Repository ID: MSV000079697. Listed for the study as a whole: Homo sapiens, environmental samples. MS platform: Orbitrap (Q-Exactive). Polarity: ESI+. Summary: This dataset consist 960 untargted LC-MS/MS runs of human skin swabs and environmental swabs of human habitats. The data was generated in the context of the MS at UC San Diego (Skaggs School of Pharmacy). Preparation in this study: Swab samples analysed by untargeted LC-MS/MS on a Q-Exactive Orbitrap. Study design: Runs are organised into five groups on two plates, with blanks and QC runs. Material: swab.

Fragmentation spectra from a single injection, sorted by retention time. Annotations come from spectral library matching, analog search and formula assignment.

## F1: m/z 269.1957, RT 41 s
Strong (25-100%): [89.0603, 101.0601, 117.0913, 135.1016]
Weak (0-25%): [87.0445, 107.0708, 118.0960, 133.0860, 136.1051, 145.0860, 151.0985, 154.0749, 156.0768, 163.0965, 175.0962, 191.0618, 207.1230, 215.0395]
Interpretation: Composition C12H29O6+; not identified further.
Peaks:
  207.1230 C9H19O5+ loss of C3H10O
  145.0860 C7H13O3+ loss of C5H16O3
  135.1016 C6H15O3+ loss of C6H14O3
  117.0913 C6H13O2+ loss of C6H16O4
  107.0708 C4H11O3+ loss of C8H18O3
  101.0601 C5H9O2+ loss of C7H20O4
  89.0603 C4H9O2+ loss of C8H20O4
  87.0445 C4H7O2+ loss of C8H22O4

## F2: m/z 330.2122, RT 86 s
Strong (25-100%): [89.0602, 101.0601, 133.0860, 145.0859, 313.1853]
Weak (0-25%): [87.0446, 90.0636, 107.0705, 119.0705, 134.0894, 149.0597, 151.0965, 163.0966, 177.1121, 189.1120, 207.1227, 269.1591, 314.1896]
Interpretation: C13H32NO8+; most likely C13H28O8 as [M+NH4]+. No structure assigned. Class: Glycerolipids.
Peaks:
  313.1853 C13H29O8+ loss of NH3
  269.1591 C11H25O7+ loss of C2H7NO
  163.0966 C7H15O4+ loss of C6H17NO4
  151.0965 C6H15O4+ loss of C7H17NO4
  149.0597 C9H9O2+ loss of C4H23NO6
  145.0859 C7H13O3+ loss of C6H19NO5
  119.0705 C5H11O3+
  107.0705 C4H11O3+
  101.0601 C5H9O2+
  89.0602 C4H9O2+
  87.0446 C4H7O2+
Possible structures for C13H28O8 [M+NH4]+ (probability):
  OCCOCCOCCOCC(O)COCCOCCO (in silico), p=0.07
  OCCOCCOCCOCCOCC(O)COCCO (in silico), p=0.04
  pentaerythritol ethoxylate (3/4 EO/OH), OCCOCC(COCCO)(COCCO)COCCO, p=0.03
  something else, p=0.86

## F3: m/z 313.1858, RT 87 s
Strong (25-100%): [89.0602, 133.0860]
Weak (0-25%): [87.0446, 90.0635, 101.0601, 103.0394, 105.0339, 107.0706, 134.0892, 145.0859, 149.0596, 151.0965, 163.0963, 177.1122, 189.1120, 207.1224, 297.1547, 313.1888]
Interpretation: C13H29O8+; most likely C13H28O8 as [M+H]+. No structure assigned. Class: Glycerolipids.
Peaks:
  313.1888 precursor
  207.1224 C9H19O5+ loss of C4H10O3
  163.0963 C7H15O4+ loss of C6H14O4
  151.0965 C6H15O4+ loss of C7H14O4
  149.0596 C9H9O2+ loss of C4H20O6
  145.0859 C7H13O3+ loss of C6H16O5
  107.0706 C4H11O3+
  103.0394 C4H7O3+
  101.0601 C5H9O2+
  89.0602 C4H9O2+
  87.0446 C4H7O2+
Possible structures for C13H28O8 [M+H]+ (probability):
  OCCOCCOCCOCC(O)COCCOCCO (in silico), p=0.13
  OCCOCCOCCOCC(CO)OCCOCCO, p=0.08
  OCCOCCOCC(COCCO)OCCOCCO, p=0.04
  pentaerythritol ethoxylate (3/4 EO/OH), OCCOCC(COCCO)(COCCO)COCCO, p=0.03
  something else, p=0.72

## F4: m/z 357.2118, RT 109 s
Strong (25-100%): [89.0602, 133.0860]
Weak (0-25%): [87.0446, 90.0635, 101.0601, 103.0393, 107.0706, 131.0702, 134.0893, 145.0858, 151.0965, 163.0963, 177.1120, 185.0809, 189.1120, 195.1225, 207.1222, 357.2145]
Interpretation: Composition C15H33O9+; not identified further.
Peaks:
  357.2145 precursor
  195.1225 C8H19O5+ loss of C7H14O4
  189.1120 C9H17O4+ loss of C6H16O5
  177.1120 C8H17O4+ loss of C7H16O5
  145.0858 C7H13O3+
  103.0393 C4H7O3+
  101.0601 C5H9O2+
  89.0602 C4H9O2+
  87.0446 C4H7O2+

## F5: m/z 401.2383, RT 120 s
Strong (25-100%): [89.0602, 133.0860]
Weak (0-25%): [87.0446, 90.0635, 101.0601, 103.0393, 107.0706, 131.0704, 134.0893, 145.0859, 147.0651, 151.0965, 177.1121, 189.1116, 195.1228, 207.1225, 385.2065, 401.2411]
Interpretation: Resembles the [M+H]+ spectrum of Nonaethylene glycol (OCCOCCOCCOCCOCCOCCOCCOCCOCCO, m/z 415.2538); the precursor differs by -CH2. Ion C17H37O10+, neutral C17H36O10. The scaffold is a hypothesis.
Peaks:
  401.2411 precursor
  207.1225 C9H19O5+ loss of C8H18O5
  195.1228 C8H19O5+
  177.1121 C8H17O4+
  131.0704 C6H11O3+
  107.0706 C4H11O3+
  89.0602 C4H9O2+
  87.0446 C4H7O2+

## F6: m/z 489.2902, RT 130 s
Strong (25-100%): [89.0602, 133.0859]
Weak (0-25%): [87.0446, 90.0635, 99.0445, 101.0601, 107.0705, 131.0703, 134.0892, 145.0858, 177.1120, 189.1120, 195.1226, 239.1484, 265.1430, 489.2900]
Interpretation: Composition C21H45O12+; not identified further.
Peaks:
  489.2900 precursor
  265.1430 C15H21O4+
  189.1120 C9H17O4+
  177.1120 C8H17O4+
  145.0858 C7H13O3+
  101.0601 C5H9O2+
  89.0602 C4H9O2+
  87.0446 C4H7O2+

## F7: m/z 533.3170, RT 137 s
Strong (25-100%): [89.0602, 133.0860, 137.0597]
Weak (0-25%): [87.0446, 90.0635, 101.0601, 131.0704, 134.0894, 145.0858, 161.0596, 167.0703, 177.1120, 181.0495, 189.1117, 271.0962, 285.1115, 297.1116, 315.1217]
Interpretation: C23H49O13+; most likely C23H48O13 as [M+H]+. No structure assigned.
Peaks:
  271.0962 C16H15O4+
  181.0495 C9H9O4+
  177.1120 C8H17O4+
  161.0596 C10H9O2+
  145.0858 C7H13O3+
  137.0597 C8H9O2+
  101.0601 C5H9O2+
  89.0602 C4H9O2+
  87.0446 C4H7O2+

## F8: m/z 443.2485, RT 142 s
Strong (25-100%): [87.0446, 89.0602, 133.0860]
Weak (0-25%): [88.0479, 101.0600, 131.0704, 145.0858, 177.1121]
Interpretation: Composition C19H39O11+; not identified further. This ion alone may not settle the call.
Peaks:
  177.1121 C8H17O4+
  145.0858 C7H13O3+
  101.0600 C5H9O2+
  89.0602 C4H9O2+
  87.0446 C4H7O2+

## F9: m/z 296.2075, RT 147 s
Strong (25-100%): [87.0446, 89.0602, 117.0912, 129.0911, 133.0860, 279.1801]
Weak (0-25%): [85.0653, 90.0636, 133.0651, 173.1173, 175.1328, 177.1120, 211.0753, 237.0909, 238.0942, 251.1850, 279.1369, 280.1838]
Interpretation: C13H30NO6+; most likely C13H26O6 as [M+NH4]+. No structure assigned.
Peaks:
  279.1801 C13H27O6+ loss of NH3
  251.1850 C12H27O5+ loss of CH3NO
  177.1120 C8H17O4+ loss of C5H13NO2
  175.1328 C9H19O3+ loss of C4H11NO3
  133.0651 C9H9O+ loss of C4H21NO5
  129.0911 C7H13O2+ loss of C6H17NO4
  117.0912 C6H13O2+ loss of C7H17NO4
  89.0602 C4H9O2+
  87.0446 C4H7O2+
  85.0653 C5H9O+
Possible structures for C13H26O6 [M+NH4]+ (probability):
  C=CCOCCOCCOCCOCCOCCO, p=0.49
  something else, p=0.51

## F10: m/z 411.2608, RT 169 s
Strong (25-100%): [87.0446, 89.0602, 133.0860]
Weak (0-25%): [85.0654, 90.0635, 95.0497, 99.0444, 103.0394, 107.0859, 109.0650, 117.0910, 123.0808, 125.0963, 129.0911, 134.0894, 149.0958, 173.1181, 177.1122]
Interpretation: C19H39O9+; most likely C19H38O9 as [M+H]+. No structure assigned.
Peaks:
  177.1122 C8H17O4+
  173.1181 C9H17O3+
  129.0911 C7H13O2+
  125.0963 C8H13O+
  123.0808 C8H11O+
  117.0910 C6H13O2+
  109.0650 C7H9O+
  107.0859 C8H11+
  103.0394 C4H7O3+
  99.0444 C5H7O2+
  95.0497 C6H7O+
  89.0602 C4H9O2+
  87.0446 C4H7O2+
  85.0654 C5H9O+
Possible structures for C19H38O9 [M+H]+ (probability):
  C=CCOCCOCCOCCOCCOCCOCCOCCOCCO, p=0.41
  C=C(C)OCCOCCOCCOCCOCCOCCOCCOCCO, p=0.05
  something else, p=0.54

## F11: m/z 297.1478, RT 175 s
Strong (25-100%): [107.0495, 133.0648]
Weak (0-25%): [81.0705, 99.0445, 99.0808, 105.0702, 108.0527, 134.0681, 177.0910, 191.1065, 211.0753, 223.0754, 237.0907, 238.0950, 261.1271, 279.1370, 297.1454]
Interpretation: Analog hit: Enterolactone | O=C1OCC(Cc2cccc(O)c2)C1Cc1cccc(O)c1 | [M+H-H2O]+ | delta +16.0313 | +CH4. Ion formula C19H21O3+. Treat the relationship as a lead only.
Peaks:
  297.1454 precursor
  261.1271 C19H17O+ loss of 2 H2O
  133.0648 C9H9O+ loss of C10H12O2
  107.0495 C7H7O+ loss of C12H14O2
  105.0702 C8H9+ loss of C11H12O3
  81.0705 C6H9+

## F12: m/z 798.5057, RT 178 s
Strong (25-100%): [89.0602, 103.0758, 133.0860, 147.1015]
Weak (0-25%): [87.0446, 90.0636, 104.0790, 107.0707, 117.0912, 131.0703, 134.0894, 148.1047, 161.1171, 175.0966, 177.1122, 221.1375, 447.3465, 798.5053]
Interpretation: C35H76NO18+; most likely C35H72O18 as [M+NH4]+. No structure assigned. Class: Organooxygen compounds.
Peaks:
  798.5053 precursor
  177.1122 C8H17O4+
  147.1015 C7H15O3+
  131.0703 C6H11O3+
  117.0912 C6H13O2+
  103.0758 C5H11O2+
  89.0602 C4H9O2+
  87.0446 C4H7O2+
Possible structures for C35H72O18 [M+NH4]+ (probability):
  COCCOCCOCCOCCOCCOCCOCCOCCOCCOCCOCCOCCOCCOCCOCCOCCOCCO, p=0.45
  COCCOCCOCCOCCOCC(COCCOCCOCCOCCOC)(COCCOCCOCCOCCOC)COCC(O)CO, p=0.04
  something else, p=0.51

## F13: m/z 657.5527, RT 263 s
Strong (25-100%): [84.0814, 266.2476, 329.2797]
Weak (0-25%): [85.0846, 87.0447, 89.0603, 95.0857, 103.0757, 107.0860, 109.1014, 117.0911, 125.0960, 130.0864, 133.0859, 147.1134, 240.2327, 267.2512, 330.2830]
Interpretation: Composition C36H73N4O6+; not identified further. Class: Carboxylic acids and derivatives.
Peaks:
  329.2797 C18H37N2O3+
  266.2476 C17H32NO+
  240.2327 C15H30NO+
  147.1134 C6H15N2O2+
  130.0864 C6H12NO2+
  125.0960 C8H13O+
  117.0911 C6H13O2+
  109.1014 C8H13+
  107.0860 C8H11+
  103.0757 C5H11O2+
  87.0447 C4H7O2+
  84.0814 C5H10N+

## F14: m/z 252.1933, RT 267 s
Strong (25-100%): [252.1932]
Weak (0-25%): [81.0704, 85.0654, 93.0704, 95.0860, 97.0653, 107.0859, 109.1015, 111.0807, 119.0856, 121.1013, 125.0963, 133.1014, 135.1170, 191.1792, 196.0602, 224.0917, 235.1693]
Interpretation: C13H27NNaO2+; most likely C13H27NO2 as [M+Na]+. No structure assigned. This ion alone may not settle the call.
Peaks:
  252.1932 precursor
  135.1170 C10H15+ loss of C3H12NNaO2
  125.0963 C8H13O+ loss of C5H14NNaO
  121.1013 C9H13+ loss of C4H14NNaO2
  119.0856 C9H11+ loss of C4H16NNaO2
  111.0807 C7H11O+ loss of C6H16NNaO
  109.1015 C8H13+ loss of C5H14NNaO2
  107.0859 C8H11+ loss of C5H16NNaO2
  97.0653 C6H9O+ loss of C7H18NNaO
  95.0860 C7H11+ loss of C6H16NNaO2
  93.0704 C7H9+ loss of C6H18NNaO2
  85.0654 C5H9O+ loss of C8H18NNaO
  81.0704 C6H9+ loss of C7H18NNaO2

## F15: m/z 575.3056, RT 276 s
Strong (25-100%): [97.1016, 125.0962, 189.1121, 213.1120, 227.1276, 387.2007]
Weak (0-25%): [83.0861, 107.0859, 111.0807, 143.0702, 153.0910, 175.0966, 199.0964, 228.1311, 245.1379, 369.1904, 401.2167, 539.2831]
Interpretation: Composition C28H47O12+; not identified further.
Peaks:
  401.2167 C20H33O8+ loss of C8H14O4
  387.2007 C19H31O8+ loss of C9H16O4
  369.1904 C19H29O7+
  245.1379 C12H21O5+
  227.1276 C12H19O4+
  213.1120 C11H17O4+
  199.0964 C10H15O4+
  189.1121 C9H17O4+
  175.0966 C8H15O4+
  153.0910 C9H13O2+
  143.0702 C7H11O3+
  125.0962 C8H13O+
  111.0807 C7H11O+
  107.0859 C8H11+
  97.1016 C7H13+
  83.0861 C6H11+

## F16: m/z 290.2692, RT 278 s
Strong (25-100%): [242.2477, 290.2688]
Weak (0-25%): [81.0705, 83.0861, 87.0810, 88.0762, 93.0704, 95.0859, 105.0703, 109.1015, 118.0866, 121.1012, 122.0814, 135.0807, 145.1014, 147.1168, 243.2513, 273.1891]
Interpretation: Best ion formula, uncertain: C16H36NO3+.
Peaks:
  290.2688 precursor
  242.2477 C15H32NO+ loss of CH4O2
  147.1168 C11H15+ loss of C5H21NO3
  122.0814 C4H12NO3+ loss of C12H24
  121.1012 C9H13+ loss of C7H23NO3
  118.0866 C5H12NO2+ loss of C11H24O
  109.1015 C8H13+ loss of C8H23NO3
  105.0703 C8H9+ loss of C8H27NO3
  95.0859 C7H11+ loss of C9H25NO3
  93.0704 C7H9+ loss of C9H27NO3
  88.0762 C4H10NO+
  87.0810 C5H11O+
  83.0861 C6H11+
  81.0705 C6H9+

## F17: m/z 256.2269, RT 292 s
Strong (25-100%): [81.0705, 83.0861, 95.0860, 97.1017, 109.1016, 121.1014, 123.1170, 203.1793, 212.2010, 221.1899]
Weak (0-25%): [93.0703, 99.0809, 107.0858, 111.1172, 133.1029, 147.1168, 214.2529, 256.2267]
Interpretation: Composition C15H30NO2+; not identified further.
Peaks:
  256.2267 precursor
  221.1899 C15H25O+ loss of H2O + NH3
  212.2010 C13H26NO+ loss of C2H4O
  203.1793 C15H23+ loss of 2 H2O + NH3
  123.1170 C9H15+ loss of C6H15NO2
  121.1014 C9H13+ loss of C6H17NO2
  111.1172 C8H15+ loss of C7H15NO2
  109.1016 C8H13+ loss of C7H17NO2
  107.0858 C8H11+ loss of C7H19NO2
  99.0809 C6H11O+ loss of C9H19NO
  97.1017 C7H13+ loss of C8H17NO2
  95.0860 C7H11+ loss of C8H19NO2
  93.0703 C7H9+ loss of C8H21NO2
  83.0861 C6H11+ loss of C9H19NO2
  81.0705 C6H9+ loss of C9H21NO2

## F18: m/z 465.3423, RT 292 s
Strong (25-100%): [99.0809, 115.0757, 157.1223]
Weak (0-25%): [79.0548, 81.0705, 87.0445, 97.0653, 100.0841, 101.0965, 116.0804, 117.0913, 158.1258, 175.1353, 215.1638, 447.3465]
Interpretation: C24H49O8+; most likely C24H48O8 as [M+H]+. No structure assigned.
Peaks:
  215.1638 C12H23O3+
  157.1223 C9H17O2+
  117.0913 C6H13O2+
  115.0757 C6H11O2+
  101.0965 C6H13O+
  99.0809 C6H11O+
  97.0653 C6H9O+
  81.0705 C6H9+
Possible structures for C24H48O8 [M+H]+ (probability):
  C=CCOCC(C)OCC(C)OCC(C)OCC(C)OCC(C)OCC(C)OCC(C)O (in silico), p=0.16
  CCC(C)(C)C(=O)OCC(C)OCC(C)OCC(C)OCC(C)OCC(C)OCC(C)O, p=0.03
  something else, p=0.81

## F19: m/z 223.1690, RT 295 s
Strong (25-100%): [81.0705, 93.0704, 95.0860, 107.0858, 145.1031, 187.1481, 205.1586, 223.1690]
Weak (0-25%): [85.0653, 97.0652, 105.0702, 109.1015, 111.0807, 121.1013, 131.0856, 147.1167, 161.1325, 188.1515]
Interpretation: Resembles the [M+H-H2O]+ spectrum of 5-hydroxyculmorin (CC1(C)C(O)CCC2(C)C3C(O)CC2(C)C(O)C31, m/z 237.1849); the precursor differs by -CH2. Ion formula C14H23O2+. The scaffold is a hypothesis.
Peaks:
  223.1690 precursor
  205.1586 C14H21O+ loss of H2O
  187.1481 C14H19+ loss of 2 H2O
  161.1325 C12H17+ loss of C2H6O2
  147.1167 C11H15+ loss of C3H8O2
  121.1013 C9H13+ loss of C5H10O2
  111.0807 C7H11O+ loss of C7H12O
  109.1015 C8H13+ loss of C6H10O2
  107.0858 C8H11+ loss of C6H12O2
  105.0702 C8H9+ loss of C6H14O2
  97.0652 C6H9O+ loss of C8H14O
  95.0860 C7H11+ loss of C7H12O2
  93.0704 C7H9+ loss of C7H14O2
  85.0653 C5H9O+ loss of C9H14O
  81.0705 C6H9+ loss of C8H14O2

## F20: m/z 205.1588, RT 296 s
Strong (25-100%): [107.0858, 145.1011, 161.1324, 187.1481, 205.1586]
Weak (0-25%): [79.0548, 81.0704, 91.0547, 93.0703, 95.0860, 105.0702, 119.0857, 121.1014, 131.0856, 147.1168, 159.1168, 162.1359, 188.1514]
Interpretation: Composition C14H21O+; not identified further.
Peaks:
  205.1586 precursor
  187.1481 C14H19+ loss of H2O
  161.1324 C12H17+ loss of C2H4O
  159.1168 C12H15+ loss of C2H6O
  147.1168 C11H15+ loss of C3H6O
  145.1011 C11H13+ loss of C3H8O
  131.0856 C10H11+ loss of C4H10O
  121.1014 C9H13+ loss of C5H8O
  119.0857 C9H11+ loss of C5H10O
  107.0858 C8H11+ loss of C6H10O
  105.0702 C8H9+ loss of C6H12O
  95.0860 C7H11+ loss of C7H10O
  93.0703 C7H9+ loss of C7H12O
  91.0547 C7H7+ loss of C7H14O
  81.0704 C6H9+ loss of C8H12O
  79.0548 C6H7+ loss of C8H14O

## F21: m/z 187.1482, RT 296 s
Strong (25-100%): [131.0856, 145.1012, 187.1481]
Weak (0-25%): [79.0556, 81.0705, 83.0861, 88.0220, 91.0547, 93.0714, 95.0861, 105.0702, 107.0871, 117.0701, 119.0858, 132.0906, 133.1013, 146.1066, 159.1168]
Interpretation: Composition C14H19+; not identified further.
Peaks:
  187.1481 precursor
  159.1168 C12H15+ loss of C2H4
  145.1012 C11H13+ loss of C3H6
  131.0856 C10H11+ loss of C4H8
  119.0858 C9H11+ loss of C5H8
  117.0701 C9H9+ loss of C5H10
  105.0702 C8H9+ loss of C6H10
  95.0861 C7H11+ loss of C7H8
  91.0547 C7H7+ loss of C7H12
  83.0861 C6H11+ loss of C8H8
  81.0705 C6H9+ loss of C8H10

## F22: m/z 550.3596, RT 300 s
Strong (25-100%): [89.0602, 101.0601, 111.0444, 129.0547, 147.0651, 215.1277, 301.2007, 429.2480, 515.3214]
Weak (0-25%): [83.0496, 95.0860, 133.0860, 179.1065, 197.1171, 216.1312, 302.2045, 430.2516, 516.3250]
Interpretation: C27H52NO10+; most likely C27H48O10 as [M+NH4]+. No structure assigned.
Peaks:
  515.3214 C27H47O9+ loss of H2O + NH3
  301.2007 C16H29O5+
  215.1277 C11H19O4+
  197.1171 C11H17O3+
  179.1065 C11H15O2+
  147.0651 C6H11O4+
  129.0547 C6H9O3+
  111.0444 C6H7O2+
  101.0601 C5H9O2+
  95.0860 C7H11+
  89.0602 C4H9O2+
  83.0496 C5H7O+

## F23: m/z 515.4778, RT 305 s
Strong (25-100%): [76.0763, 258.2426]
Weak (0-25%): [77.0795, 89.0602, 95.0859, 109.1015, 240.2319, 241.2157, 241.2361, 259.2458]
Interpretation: Composition C30H63N2O4+; not identified further.
Peaks:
  258.2426 C15H32NO2+
  241.2157 C15H29O2+
  240.2319 C15H30NO+
  76.0763 C3H10NO+

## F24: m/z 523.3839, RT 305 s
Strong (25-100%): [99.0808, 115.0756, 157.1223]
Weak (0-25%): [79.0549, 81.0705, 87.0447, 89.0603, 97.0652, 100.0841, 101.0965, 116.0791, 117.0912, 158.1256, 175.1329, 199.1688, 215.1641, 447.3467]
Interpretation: Composition C27H55O9+; not identified further. This ion alone may not settle the call.
Peaks:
  199.1688 C12H23O2+
  175.1329 C9H19O3+
  157.1223 C9H17O2+
  117.0912 C6H13O2+
  115.0756 C6H11O2+
  101.0965 C6H13O+
  99.0808 C6H11O+
  97.0652 C6H9O+
  81.0705 C6H9+

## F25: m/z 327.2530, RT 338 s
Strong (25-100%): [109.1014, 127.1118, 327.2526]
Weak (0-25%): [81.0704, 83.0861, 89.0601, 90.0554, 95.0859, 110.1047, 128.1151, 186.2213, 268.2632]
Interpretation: Composition C19H35O4+; not identified further.
Peaks:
  327.2526 precursor
  127.1118 C8H15O+
  109.1014 C8H13+

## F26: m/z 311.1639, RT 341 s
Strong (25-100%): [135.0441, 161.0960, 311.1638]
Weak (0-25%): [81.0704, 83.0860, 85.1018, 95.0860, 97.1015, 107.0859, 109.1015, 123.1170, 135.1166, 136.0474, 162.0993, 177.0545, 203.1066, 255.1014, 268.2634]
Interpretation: [M+H]+ of Avobenzone (C20H22O3); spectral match. COc1ccc(C(=O)CC(=O)c2ccc(C(C)(C)C)cc2)cc1.
Peaks:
  311.1638 precursor
  255.1014 C16H15O3+ (*c1ccc(C(=O)CC(=O)c2ccc(OC)cc2)cc1)
  203.1066 C13H15O2+ (*C(=O)CC(=O)c1ccc(C(C)(C)C)cc1)
  177.0545 C10H9O3+ (*C(=O)CC(=O)c1ccc(OC)cc1)
  161.0960 C11H13O+ (*C(=O)c1ccc(C(C)(C)C)cc1)
  135.1166 C10H15+ (*c1ccc(C(C)(C)C)cc1)
  135.0441 C8H7O2+ methylenedioxybenzyl or methoxybenzoyl
  123.1170 C9H15+ loss of C11H8O3
  109.1015 C8H13+
  97.1015 C7H13+
  95.0860 C7H11+

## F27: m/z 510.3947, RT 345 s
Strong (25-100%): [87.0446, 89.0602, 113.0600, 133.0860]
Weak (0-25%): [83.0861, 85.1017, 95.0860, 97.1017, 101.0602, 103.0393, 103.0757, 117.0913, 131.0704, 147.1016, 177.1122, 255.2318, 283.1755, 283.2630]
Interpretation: Level 4: C33H48O3 | [M+NH4]+.
Peaks:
  283.2630 C18H35O2+
  255.2318 C16H31O2+
  147.1016 C7H15O3+
  131.0704 C6H11O3+
  117.0913 C6H13O2+
  113.0600 C6H9O2+
  103.0757 C5H11O2+
  103.0393 C4H7O3+
  101.0602 C5H9O2+
  97.1017 C7H13+
  95.0860 C7H11+
  87.0446 C4H7O2+
  85.1017 C6H13+
  83.0861 C6H11+
